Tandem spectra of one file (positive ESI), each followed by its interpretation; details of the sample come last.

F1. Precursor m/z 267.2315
55.0544/23 "C4H7+"
57.0701/91 "C4H9+"
67.0542/38 "C5H7+"
69.0698/53 "C5H9+"
71.0854/65 "C5H11+"
81.0697/73 "C6H9+"
83.0853/53 "C6H11+"
85.1010/36 "C6H13+"
95.0853/100 "C7H11+"
97.1010/45 "C7H13+"
109.1010/52 "C8H13+"
111.1166/18 "C8H15+"
123.1165/19 "C9H15+"
248.2450/17
Call: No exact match. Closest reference: FA 18:1 ([M+H]+ 283.2632), shifted by -16.0313 (-CH4). So [M+H]+ of C17H30O2. The formula is firmer than the structure. Retention time: 0.2 min.

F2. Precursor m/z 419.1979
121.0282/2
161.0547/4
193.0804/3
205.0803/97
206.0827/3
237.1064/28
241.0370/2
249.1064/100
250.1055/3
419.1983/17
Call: No annotation. Retention time: 2.2 min.

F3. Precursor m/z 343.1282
86.0962/2 "C5H12N+"
213.0662/9 "C12H9N2O2+"
215.0808/6 "C12H11N2O2+"
225.1016/10 "C14H13N2O+"
242.1044/5 "C14H14N2O2+•"
243.1123/12 "C14H15N2O2+"
244.1156/2
269.0553/2 "C14H9N2O4+ (C4H10O lost)"
279.1118/12 "C17H15N2O2+ (CH2O2 + H2O lost)"
280.1144/2
297.1218/3 "C17H17N2O3+ (CH2O2 lost)"
307.1061/2 "C18H15N2O3+ (2 H2O lost)"
325.1176/10 "C18H17N2O4+ (H2O lost)"
343.1282/100 "precursor"
Call: C18H19N2O5+; most likely C18H18N2O5 as [M+H]+. No structure assigned. Estimated probability 0.76. Retention time: 2.6 min.

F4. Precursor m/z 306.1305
81.0697/1 "C6H9+"
95.0855/1 "C7H11+"
113.0595/6 "C6H9O2+"
114.0628/4
163.0724/2 "C8H12NaO2+"
165.0903/3 "C10H13O2+"
181.0832/2 "C8H14NaO3+"
225.1093/1 "C10H18NaO4+ (C4H3NO lost)"
245.1139/6 "C13H18NaO3+ (CH3NO2 lost)"
262.1407/17 "C13H21NNaO3+ (CO2 lost)"
263.1437/1
287.1639/1
288.1200/5 "C14H19NNaO4+ (H2O lost)"
306.1305/100 "precursor"
Call: C14H21NNaO5+; most likely C14H21NO5 as [M+Na]+. No structure assigned. Estimated probability 0.93. Retention time: 3.4 min.

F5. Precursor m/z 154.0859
67.0542/5 "C5H7+ (C3H5NO2 lost)"
72.9370/8
84.0806/100 "C5H10N+ (C3H2O2 lost)"
95.0853/7 "C7H11+ (CHNO2 lost)"
107.0853/6
109.0282/10 "C6H5O2+ (C2H7N lost)"
109.1009/6
113.9634/19
126.0911/96 "C7H12NO+ (CO lost)"
127.0387/17
131.9739/12
135.0801/5
137.0231/26
154.0853/10 "precursor"
Call: The ion is C8H12NO2+. Estimated probability 0.99. Retention time: 3.8 min.
Possible structures for C8H13NO3 [M+H-H2O]+ (probability): 1-Acetamidocyclopentanecarboxylic acid, CC(=O)NC1(C(=O)O)CCCC1, p=0.32 | not listed, p=0.68

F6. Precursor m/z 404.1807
72.0807/20 "C4H10N+"
81.0697/15 "C6H9+"
93.0697/13 "C7H9+"
95.0854/18 "C7H11+"
107.0854/14 "C8H11+"
172.0752/43 "C11H10NO+"
189.1022/18 "C11H13N2O+"
217.0968/57 "C12H13N2O2+"
226.1221/15 "C15H16NO+"
245.0915/26 "C13H13N2O3+"
259.1073/100 "C14H15N2O3+"
287.1018/15 "C15H15N2O4+"
289.0716/13 "C18H11NO3+•"
358.1746/76 "C19H24N3O4+ (CH2O2 lost)"
Call: C20H26N3O6+; most likely C20H25N3O6 as [M+H]+. No structure assigned. Estimated probability 0.82. Retention time: 4.0 min.

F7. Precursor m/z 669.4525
86.0962/100 "C5H12N+"
128.0703/41 "C6H10NO2+"
157.1331/13 "C8H17N2O+"
185.1280/38 "C9H17N2O2+"
199.1800/54 "C11H23N2O+"
227.1747/85 "C12H23N2O2+"
253.1905/13 "C14H25N2O2+"
298.2116/67 "C15H28N3O3+"
337.1585/15
366.2738/8 "C20H36N3O3+"
383.3008/16 "C20H39N4O3+"
411.2953/24
496.3845/9
524.3789/21 "C27H50N5O5+"
Call: C33H61N6O8+; most likely C33H60N6O8 as [M+H]+. No structure assigned. Estimated probability 0.96. Retention time: 4.6 min.

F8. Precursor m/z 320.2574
95.0853/19 "C7H11+"
105.0697/17 "C8H9+"
119.0853/19 "C9H11+"
121.1011/16 "C9H13+"
145.1007/17 "C11H13+"
159.1165/20 "C12H15+"
161.1321/26 "C12H17+"
163.1478/35 "C12H19+"
215.1790/17 "C16H23+"
217.1946/19 "C16H25+"
231.0649/18
241.1946/17 "C18H25+ (C2H9NO2 lost)"
259.2053/31 "C18H27O+ (C2H7NO lost)"
320.2573/100 "precursor"
Call: The ion is C20H34NO2+. Estimated probability 0.99. Retention time: 5.1 min.

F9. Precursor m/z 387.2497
81.0697/39 "C6H9+"
93.0697/29 "C7H9+"
95.0489/39 "C6H7O+"
95.0853/45 "C7H11+"
107.0853/35 "C8H11+"
109.1010/33 "C8H13+"
121.1008/38 "C9H13+"
135.1166/29 "C10H15+"
145.1010/31 "C11H13+"
159.1164/30 "C12H15+"
226.1219/51
341.2467/100 "C23H33O2+ (CH2O2 lost)"
347.2204/49 "C21H31O4+ (C3H4 lost)"
369.2383/30
Call: The ion is C24H35O4+. Estimated probability 0.96. Retention time: 5.1 min.

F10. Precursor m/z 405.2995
67.0542/41 "C5H7+"
81.0697/95 "C6H9+"
93.0697/46 "C7H9+"
95.0854/93 "C7H11+"
107.0854/62 "C8H11+"
109.1010/70 "C8H13+"
119.0853/42 "C9H11+"
121.1009/60 "C9H13+"
123.1166/42 "C9H15+"
133.1009/49 "C10H13+"
135.0438/100 "C8H7O2+"
135.1167/49 "C10H15+"
159.1164/41 "C12H15+"
387.2489/54
Call: The ion is C25H41O4+. Estimated probability 0.98. Retention time: 5.4 min.

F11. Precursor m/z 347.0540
95.0489/1
109.1010/2
147.1162/1
263.0689/1 "C17H11O3+ (C3O3 lost)"
277.0486/5 "C17H9O4+ (C3H2O2 lost)"
291.0645/4 "C18H11O4+ (C2O2 lost)"
301.0485/2
305.0434/1
311.1977/1
319.0591/18 "C19H11O5+ (CO lost)"
320.0623/2
329.0430/1
329.2102/2
347.0539/100 "precursor"
Call: C20H11O6+; most likely C20H10O6 as [M+H]+. No structure assigned. Estimated probability 0.94. Retention time: 5.4 min.

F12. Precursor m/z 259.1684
55.0544/13 "C4H7+"
117.0695/25 "C9H9+"
119.0852/11 "C9H11+"
145.1008/100 "C11H13+"
157.1007/14 "C12H13+"
159.1164/70 "C12H15+"
169.1006/10 "C13H13+ (C4H10O2 lost)"
173.1319/21 "C13H17+ (C4H6O2 lost)"
187.1113/60 "C13H15O+ (C4H8O lost)"
205.1217/11 "C13H17O2+ (C4H6 lost)"
213.1631/32 "C16H21+ (CH2O2 lost)"
231.1737/13 "C16H23O+ (CO lost)"
241.1581/15 "C17H21O+ (H2O lost)"
259.1686/62 "precursor"
Call: The ion is C17H23O2+. Estimated probability 0.99. Retention time: 5.6 min.

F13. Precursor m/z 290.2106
93.0697/3
95.0853/3
170.1536/5 "C10H20NO+"
260.2001/2
262.2159/100 "C17H28NO+ (CO lost)"
263.2194/10
273.0751/2
290.2107/41 "precursor"
Call: The ion is C18H28NO2+. Estimated probability 0.97. Retention time: 5.9 min.

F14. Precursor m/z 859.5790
161.1321/9 "C12H17+"
163.1478/6 "C12H19+"
170.1170/26 "C9H16NO2+"
182.1170/7 "C10H16NO2+"
214.1068/84 "C10H16NO4+"
316.2260/8 "C20H30NO2+"
340.2261/13 "C22H30NO2+"
358.2364/14 "C22H32NO3+"
388.2834/7 "C24H38NO3+"
394.2729/12 "C26H36NO2+"
412.2832/100 "C26H38NO3+"
413.2865/16
430.2936/35 "C26H40NO4+"
431.2989/6
Call: The ion is C52H79N2O8+. This ion alone may not settle the call. Estimated probability 0.95. Retention time: 6.4 min.

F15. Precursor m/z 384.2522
95.0853/19 "C7H11+"
126.0546/16 "C6H8NO2+"
173.1320/37 "C13H17+"
182.1171/71 "C10H16NO2+"
214.1068/66
239.1424/72 "C17H19O+"
265.1816/16 "C19H23N+•"
266.1895/35 "C19H24N+"
309.1714/14 "C20H23NO2+•"
322.2519/81 "C23H32N+ (CH2O3 lost)"
342.2416/74 "C22H32NO2+ (C2H2O lost)"
366.2415/100 "C24H32NO2+ (H2O lost)"
367.2447/16
384.2499/23 "precursor"
Call: Tentative composition C24H34NO3+. Estimated probability 0.81. Retention time: 6.5 min.

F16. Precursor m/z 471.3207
97.0646/6 "C6H9O+"
100.1118/14 "C6H14N+"
168.1014/6 "C9H14NO2+"
177.0881/3
214.1069/7 "C10H16NO4+"
269.1884/3
281.1531/11 "C19H21O2+"
390.2415/8 "C26H32NO2+ (C2H11NO2 lost)"
408.2520/100 "C26H34NO3+ (C2H9NO lost)"
409.2555/16
429.2985/13 "C27H41O4+ (CH2N2 lost)"
430.3018/6
452.2667/12
453.2616/3
Call: The ion is C28H43N2O4+. This ion alone may not settle the call. Estimated probability 0.93. Retention time: 6.5 min.

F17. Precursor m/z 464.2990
109.1009/26 "C8H13+"
137.0958/23 "C9H13O+"
170.1171/52 "C9H16NO2+"
214.1068/74 "C10H16NO4+"
278.1743/35 "C16H24NO3+"
368.2572/19 "C24H34NO2+ (C2H8O4 lost)"
370.2729/22 "C24H36NO2+ (C2H6O4 lost)"
386.2676/16 "C24H36NO3+ (C2H6O3 lost)"
388.2838/23 "C24H38NO3+ (C2H4O3 lost)"
396.2522/28 "C25H34NO3+ (CH8O3 lost)"
414.2626/57 "C25H36NO4+ (CH6O2 lost)"
432.2731/100 "C25H38NO5+ (CH4O lost)"
433.2767/16
464.2990/47 "precursor"
Call: The ion is C26H42NO6+. Estimated probability 0.99. Retention time: 6.5 min.

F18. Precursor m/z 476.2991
69.0698/6 "C5H9+"
81.0697/3
83.0854/3
95.0854/4
119.0852/4
135.0800/9 "C9H11O+"
170.1171/4
173.0956/27 "C12H13O+"
191.1061/100 "C12H15O2+"
192.1094/8
214.1068/12 "C10H16NO4+"
323.1635/5
412.2839/7 "C26H38NO3+ (CH2O2 + H2O lost)"
434.2662/3
Call: The ion is C27H42NO6+. Estimated probability 1.00. Retention time: 6.6 min.

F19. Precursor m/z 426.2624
69.0698/9 "C5H9+"
81.0697/5 "C6H9+"
157.1007/33 "C12H13+"
170.1171/20 "C9H16NO2+"
196.0962/8 "C10H14NO3+"
214.1068/100 "C10H16NO4+"
215.1102/6
229.1580/6
325.1762/11
336.1947/15 "C22H26NO2+ (C4H10O2 lost)"
354.2051/16 "C22H28NO3+ (C4H8O lost)"
390.2415/6 "C26H32NO2+ (2 H2O lost)"
408.2519/14 "C26H34NO3+ (H2O lost)"
426.2623/11 "precursor"
Call: Level 3: related to the [M+H]+ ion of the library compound, CCC(C)c1c(O)c(C(=O)C2C3C(C)CC(C)CC3C=CC2C2(C)OC2C)c(O)n1C, with -H4 (-4.0313 Da). Likely C26H35NO4, observed as [M+H]+. The scaffold is a hypothesis. Retention time: 6.9 min.

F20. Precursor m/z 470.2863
69.0698/10 "C5H9+"
214.1068/12 "C10H16NO4+"
236.0887/25 "C10H15NNaO4+"
257.1871/8 "C16H26NaO+"
267.1746/7 "C19H23O+"
297.2208/10 "C21H29O+"
325.1764/13 "C19H26NaO3+"
411.2885/14
429.2982/34
434.2664/9
451.2645/10
452.2761/71 "C26H39NNaO4+ (H2O lost)"
453.2784/11
470.2885/100 "precursor"
Call: C26H41NNaO5+; most likely C26H41NO5 as [M+Na]+. No structure assigned. Estimated probability 0.95. Retention time: 7.0 min.

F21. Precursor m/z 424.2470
69.0698/8 "C5H9+"
83.0853/2
97.0646/3
140.0338/2
159.0800/10 "C11H11O+"
196.0961/5 "C10H14NO3+"
214.1068/100 "C10H16NO4+"
215.1100/6
229.1581/22 "C16H21O+"
230.1614/3
407.2942/2
424.2425/7 "precursor"
Call: Tentative composition C26H34NO4+. Estimated probability 0.51. Retention time: 8.1 min.

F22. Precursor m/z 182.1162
55.0180/3 "C3H3O+"
69.0698/2 "C5H9+"
83.0125/2 "C4H3O2+ (C6H13N lost)"
83.0853/3 "C6H11+ (C4H5NO2 lost)"
95.0854/2 "C7H11+ (C3H5NO2 lost)"
97.0646/14 "C6H9O+ (C4H7NO lost)"
112.0390/12 "C5H6NO2+ (C5H10 lost)"
123.0800/2 "C8H11O+ (C2H5NO lost)"
126.0546/6 "C6H8NO2+ (C4H8 lost)"
130.0496/5
140.0339/3
141.0375/3
169.0855/2
182.1171/100 "precursor"
Call: The ion is C10H16NO2+. Estimated probability 0.96. Retention time: 8.3 min.

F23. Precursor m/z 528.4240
67.0542/43 "C5H7+"
69.0698/15 "C5H9+"
81.0697/18 "C6H9+"
83.0853/15 "C6H11+"
95.0853/25 "C7H11+"
109.1009/75 "C8H13+"
173.1169/34 "C9H17O3+"
229.1429/100 "C12H21O4+"
271.2818/13
278.2470/21 "C18H32NO+"
284.2655/13
339.2881/91 "C21H39O3+"
493.3872/43 "C30H53O5+ (H2O + NH3 lost)"
510.4644/26
Call: The ion is C30H58NO6+. Class: Glycerolipids. Estimated probability 1.00. Retention time: 9.2 min.

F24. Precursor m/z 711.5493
67.0542/18 "C5H7+"
95.0852/19 "C7H11+"
109.1010/25 "C8H13+"
135.1166/16 "C10H15+"
163.1108/18 "C11H15O+"
227.1268/34 "C12H19O4+"
236.1489/55 "C10H22NO5+"
244.1328/17 "C15H18NO2+"
290.1382/17 "C16H20NO4+"
308.1485/100 "C16H22NO5+"
309.1512/15
368.2052/22 "C19H30NO6+"
437.2526/18
474.3779/28 "C26H52NO6+"
Call: C40H75N2O8+; most likely C40H71NO8 as [M+NH4]+. No structure assigned. Estimated probability 0.93. Retention time: 9.7 min.

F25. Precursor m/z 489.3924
105.0697/31 "C8H9+"
119.0854/21 "C9H11+"
161.1322/100 "C12H17+"
163.1479/16 "C12H19+"
169.1007/26 "C13H13+"
189.1273/32 "C13H17O+"
225.1632/23 "C17H21+"
239.1788/19 "C18H23+"
243.1737/72 "C17H23O+"
257.1898/22 "C18H25O+"
261.1845/44 "C17H25O2+"
285.1835/20
303.1949/21 "C19H27O3+"
471.3815/21 "C31H51O3+ (H2O lost)"
Call: Tentative composition C31H53O4+. Estimated probability 0.82. Retention time: 10.0 min.

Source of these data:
Source: Alternaria
MS platform: Q Exactive
Study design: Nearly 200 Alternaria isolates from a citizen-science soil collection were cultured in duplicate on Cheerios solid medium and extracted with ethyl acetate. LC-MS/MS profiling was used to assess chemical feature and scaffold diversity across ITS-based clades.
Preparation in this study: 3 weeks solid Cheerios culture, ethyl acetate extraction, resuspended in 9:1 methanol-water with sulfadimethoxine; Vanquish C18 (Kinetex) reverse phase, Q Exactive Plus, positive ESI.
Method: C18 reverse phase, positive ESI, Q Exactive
Material: fungal culture extract
Extract: ethyl acetate
Time: 3 weeks
Study: Chemical and Genetic Fungal Diversity
Accession: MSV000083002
